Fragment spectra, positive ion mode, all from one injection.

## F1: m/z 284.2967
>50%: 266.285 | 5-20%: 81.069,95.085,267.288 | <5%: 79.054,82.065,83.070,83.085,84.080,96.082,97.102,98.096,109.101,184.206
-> Main product ions: 266.285 C18H36N+, 95.085 C7H11+, 81.069 C6H9+. Ion C18H38NO+, likely [M+H]+ of C18H37NO; structure open. Retention time: 279 s.
Possible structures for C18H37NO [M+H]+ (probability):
- N-octadecylidenehydroxylamine, CCCCCCCCCCCCCCCCCC=NO: 0.32
- N-octadecan-2-ylidenehydroxylamine, CCCCCCCCCCCCCCCCC(C)=NO: 0.13
- none of these: 0.55

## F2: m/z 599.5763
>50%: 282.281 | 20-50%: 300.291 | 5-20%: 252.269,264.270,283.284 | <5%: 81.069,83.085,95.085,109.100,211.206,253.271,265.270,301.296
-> Fragments: 300.291 C18H38NO2+, 282.281 C18H36NO+. Composition C36H75N2O4+; not identified further. Retention time: 251 s.

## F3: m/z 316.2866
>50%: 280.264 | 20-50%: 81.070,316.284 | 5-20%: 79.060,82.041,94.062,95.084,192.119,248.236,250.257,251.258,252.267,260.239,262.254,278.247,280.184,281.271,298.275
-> Fragments: 280.264 C18H34NO+, 262.254 C18H32N+, 252.267 C17H34N+, 81.070 C6H9+. Composition C18H38NO3+; not identified further. Retention time: 227 s.

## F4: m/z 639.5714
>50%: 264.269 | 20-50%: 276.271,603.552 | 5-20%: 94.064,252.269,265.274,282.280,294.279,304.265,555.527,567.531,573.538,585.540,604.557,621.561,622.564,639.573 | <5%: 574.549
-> Ion C38H75N2O5+, likely [M+H]+ of C38H74N2O5; structure open. Retention time: 421 s.

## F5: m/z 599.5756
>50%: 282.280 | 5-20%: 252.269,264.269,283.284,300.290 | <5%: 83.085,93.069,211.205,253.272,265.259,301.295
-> Fragments: 300.290 C18H38NO2+, 282.280 C18H36NO+, 264.269 C18H34N+, 252.269 C17H34N+. Composition C36H75N2O4+; not identified further. Retention time: 250 s.

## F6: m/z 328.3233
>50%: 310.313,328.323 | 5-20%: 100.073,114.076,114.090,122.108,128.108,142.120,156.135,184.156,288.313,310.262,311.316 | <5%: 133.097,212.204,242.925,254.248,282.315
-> Peaks explained: 310.313 C20H40NO+, 128.108 C7H14NO+, 114.090 C6H12NO+. Composition C20H42NO2+; not identified further. Retention time: 402 s.
Possible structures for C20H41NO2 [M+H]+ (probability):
- 6-(tetradecylamino)hexanoic acid, CCCCCCCCCCCCCCNCCCCCC(=O)O: 0.13
- none of these: 0.87

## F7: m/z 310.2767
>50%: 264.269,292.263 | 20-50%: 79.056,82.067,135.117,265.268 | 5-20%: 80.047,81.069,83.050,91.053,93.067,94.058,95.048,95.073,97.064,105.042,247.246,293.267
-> Peaks explained: 292.263 C19H34NO+, 264.269 C18H34N+, 79.056 C6H7+. Composition C19H36NO2+; not identified further. Retention time: 321 s.

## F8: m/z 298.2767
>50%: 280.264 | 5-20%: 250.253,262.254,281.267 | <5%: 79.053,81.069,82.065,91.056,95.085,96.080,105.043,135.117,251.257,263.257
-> Peaks explained: 280.264 C18H34NO+, 250.253 C17H32N+. Composition C18H36NO2+; not identified further. Retention time: 227 s.

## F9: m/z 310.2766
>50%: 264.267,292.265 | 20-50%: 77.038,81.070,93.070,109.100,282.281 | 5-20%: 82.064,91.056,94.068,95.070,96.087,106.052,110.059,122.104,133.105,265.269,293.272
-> Main product ions: 292.265 C19H34NO+, 264.267 C18H34N+. Composition C19H36NO2+; not identified further. Retention time: 320 s.

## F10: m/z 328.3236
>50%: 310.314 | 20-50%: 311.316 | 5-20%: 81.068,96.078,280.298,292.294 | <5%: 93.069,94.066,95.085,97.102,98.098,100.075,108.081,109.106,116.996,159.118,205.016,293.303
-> Peaks explained: 310.314 C20H40NO+, 280.298 C19H38N+. Ion C20H42NO2+, likely [M+H]+ of C20H41NO2; structure open. Likely class: Organooxygen compounds. Retention time: 308 s.

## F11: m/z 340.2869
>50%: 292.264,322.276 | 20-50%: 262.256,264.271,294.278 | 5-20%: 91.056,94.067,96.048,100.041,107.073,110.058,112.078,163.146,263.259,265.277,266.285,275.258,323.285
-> Composition C20H38NO3+; not identified further. Retention time: 333 s.

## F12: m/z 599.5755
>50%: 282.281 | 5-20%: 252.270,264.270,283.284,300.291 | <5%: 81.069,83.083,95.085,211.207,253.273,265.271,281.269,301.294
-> Fragments: 300.291 C18H38NO2+, 282.281 C18H36NO+, 264.270 C18H34N+, 252.270 C17H34N+. Composition C36H75N2O4+; not identified further. Retention time: 233 s.

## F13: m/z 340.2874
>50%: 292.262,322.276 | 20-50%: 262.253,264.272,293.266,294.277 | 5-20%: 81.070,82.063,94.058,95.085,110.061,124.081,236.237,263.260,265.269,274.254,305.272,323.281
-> Fragments: 322.276 C20H36NO2+, 294.277 C19H36NO+, 292.262 C19H34NO+, 262.253 C18H32N+. Composition C20H38NO3+; not identified further. Retention time: 332 s.

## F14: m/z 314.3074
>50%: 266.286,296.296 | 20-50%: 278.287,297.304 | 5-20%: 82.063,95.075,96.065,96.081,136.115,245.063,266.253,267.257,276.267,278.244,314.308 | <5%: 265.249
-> Peaks explained: 296.296 C19H38NO+, 278.287 C19H36N+, 266.286 C18H36N+, 96.081 C6H10N+. Ion C19H40NO2+, likely [M+H]+ of C19H39NO2; structure open. Retention time: 270 s.

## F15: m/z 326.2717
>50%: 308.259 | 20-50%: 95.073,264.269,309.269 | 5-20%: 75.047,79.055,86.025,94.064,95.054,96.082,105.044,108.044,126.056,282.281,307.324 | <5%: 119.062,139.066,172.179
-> Fragment formulas: 308.259 C19H34NO2+, 264.269 C18H34N+, 79.055 C6H7+. Ion C19H36NO3+, likely [M+H]+ of C19H35NO3; structure open. Retention time: 355 s.

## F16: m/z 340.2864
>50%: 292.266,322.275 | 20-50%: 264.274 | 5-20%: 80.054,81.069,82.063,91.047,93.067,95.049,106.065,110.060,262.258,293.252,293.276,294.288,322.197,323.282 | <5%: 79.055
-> Fragments: 322.275 C20H36NO2+, 292.266 C19H34NO+, 110.060 C6H8NO+. Composition C20H38NO3+; not identified further. Retention time: 332 s.

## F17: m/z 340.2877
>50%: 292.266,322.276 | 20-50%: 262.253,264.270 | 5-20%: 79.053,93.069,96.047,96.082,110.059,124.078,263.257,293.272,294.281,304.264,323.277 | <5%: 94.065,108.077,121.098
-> Peaks explained: 322.276 C20H36NO2+, 294.281 C19H36NO+, 292.266 C19H34NO+, 264.270 C18H34N+, 262.253 C18H32N+, 110.059 C6H8NO+. Composition C20H38NO3+; not identified further. Retention time: 330 s.

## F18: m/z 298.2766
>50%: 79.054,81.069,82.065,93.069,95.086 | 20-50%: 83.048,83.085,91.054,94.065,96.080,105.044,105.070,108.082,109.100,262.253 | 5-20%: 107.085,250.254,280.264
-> Assigned ions: 95.086 C7H11+, 82.065 C5H8N+. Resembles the [M+H]+ spectrum of SPB 17:1;O2 (m/z 286.2741); the precursor differs by +C. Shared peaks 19, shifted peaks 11. Ion C18H36NO2+, neutral C18H35NO2. The formula is firmer than the structure. Retention time: 231 s.

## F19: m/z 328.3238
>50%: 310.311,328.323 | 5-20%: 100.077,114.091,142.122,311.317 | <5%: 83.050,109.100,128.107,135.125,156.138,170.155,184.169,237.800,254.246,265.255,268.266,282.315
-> Assigned ions: 310.311 C20H40NO+, 142.122 C8H16NO+, 114.091 C6H12NO+, 100.077 C5H10NO+. Ion C20H42NO2+, likely [M+H]+ of C20H41NO2; structure open. Retention time: 401 s.
Possible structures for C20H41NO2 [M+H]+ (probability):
- 2-hydroxy-N,N-dimethyloctadecanamide, CCCCCCCCCCCCCCCCC(O)C(=O)N(C)C: 0.24
- none of these: 0.76

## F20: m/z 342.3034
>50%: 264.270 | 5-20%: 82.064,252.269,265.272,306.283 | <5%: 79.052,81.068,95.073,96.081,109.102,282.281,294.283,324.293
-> Fragment formulas: 324.293 C20H38NO2+, 264.270 C18H34N+, 252.269 C17H34N+. Tentative: Cer 18:1;O2/2:0 (C20H39NO3, [M+H]+). Double-bond positions are not determined. Belongs to ceramide. Retention time: 323 s.

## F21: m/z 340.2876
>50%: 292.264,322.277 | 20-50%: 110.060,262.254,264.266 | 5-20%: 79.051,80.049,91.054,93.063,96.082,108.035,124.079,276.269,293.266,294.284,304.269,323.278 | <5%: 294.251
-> Assigned ions: 322.277 C20H36NO2+, 292.264 C19H34NO+, 262.254 C18H32N+, 110.060 C6H8NO+. Composition C20H38NO3+; not identified further. Retention time: 329 s.

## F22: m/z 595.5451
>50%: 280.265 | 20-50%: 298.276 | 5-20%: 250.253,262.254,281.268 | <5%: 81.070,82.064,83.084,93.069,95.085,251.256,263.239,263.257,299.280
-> Fragments: 298.276 C18H36NO2+, 280.265 C18H34NO+, 250.253 C17H32N+. Composition C36H71N2O4+; not identified further. Retention time: 230 s.

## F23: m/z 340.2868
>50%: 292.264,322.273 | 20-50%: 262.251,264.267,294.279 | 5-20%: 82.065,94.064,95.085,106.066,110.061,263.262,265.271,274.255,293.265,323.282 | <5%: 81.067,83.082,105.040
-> Fragment formulas: 322.273 C20H36NO2+, 294.279 C19H36NO+, 292.264 C19H34NO+, 264.267 C18H34N+. Composition C20H38NO3+; not identified further. Retention time: 331 s.

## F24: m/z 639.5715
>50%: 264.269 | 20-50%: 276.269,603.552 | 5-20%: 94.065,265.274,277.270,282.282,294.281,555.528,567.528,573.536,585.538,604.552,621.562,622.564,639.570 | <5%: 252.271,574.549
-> Main product ions: 276.269 C19H34N+, 264.269 C18H34N+. Ion C38H75N2O5+, likely [M+H]+ of C38H74N2O5; structure open. Retention time: 421 s.

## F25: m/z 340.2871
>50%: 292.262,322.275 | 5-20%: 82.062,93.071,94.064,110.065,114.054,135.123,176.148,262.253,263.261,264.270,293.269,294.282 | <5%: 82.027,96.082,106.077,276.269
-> Composition C20H38NO3+; not identified further. Retention time: 327 s.

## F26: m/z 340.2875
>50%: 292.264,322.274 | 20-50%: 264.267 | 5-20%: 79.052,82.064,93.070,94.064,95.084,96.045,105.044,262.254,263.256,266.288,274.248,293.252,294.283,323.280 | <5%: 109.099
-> Composition C20H38NO3+; not identified further. Retention time: 328 s.

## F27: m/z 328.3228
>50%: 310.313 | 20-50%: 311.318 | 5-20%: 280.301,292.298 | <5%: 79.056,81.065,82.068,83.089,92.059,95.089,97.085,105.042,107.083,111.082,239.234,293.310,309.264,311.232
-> Fragments: 310.313 C20H40NO+, 292.298 C20H38N+, 280.301 C19H38N+. Ion C20H42NO2+, likely [M+H]+ of C20H41NO2; structure open. Likely class: Organooxygen compounds. Retention time: 305 s.

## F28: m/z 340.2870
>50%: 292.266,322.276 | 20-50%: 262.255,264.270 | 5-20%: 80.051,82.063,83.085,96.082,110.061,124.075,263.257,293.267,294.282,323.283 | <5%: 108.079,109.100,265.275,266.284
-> Assigned ions: 322.276 C20H36NO2+, 292.266 C19H34NO+. Composition C20H38NO3+; not identified further. Retention time: 331 s.

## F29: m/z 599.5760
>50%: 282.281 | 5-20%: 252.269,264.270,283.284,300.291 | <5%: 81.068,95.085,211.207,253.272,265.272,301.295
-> Main product ions: 300.291 C18H38NO2+, 282.281 C18H36NO+, 264.270 C18H34N+, 252.269 C17H34N+. Composition C36H75N2O4+; not identified further. Retention time: 235 s.

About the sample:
MS platform: Maxis II HD
Preparation in this study: Commercial lipid standards diluted in solvent, 5 uL injected, positive ion mode on a Maxis II HD qTOF.
Sample metadata: run type: standard; method: positive mode, Maxis II HD qTOF
Title: Lipid standards and lipid mixtures
MassIVE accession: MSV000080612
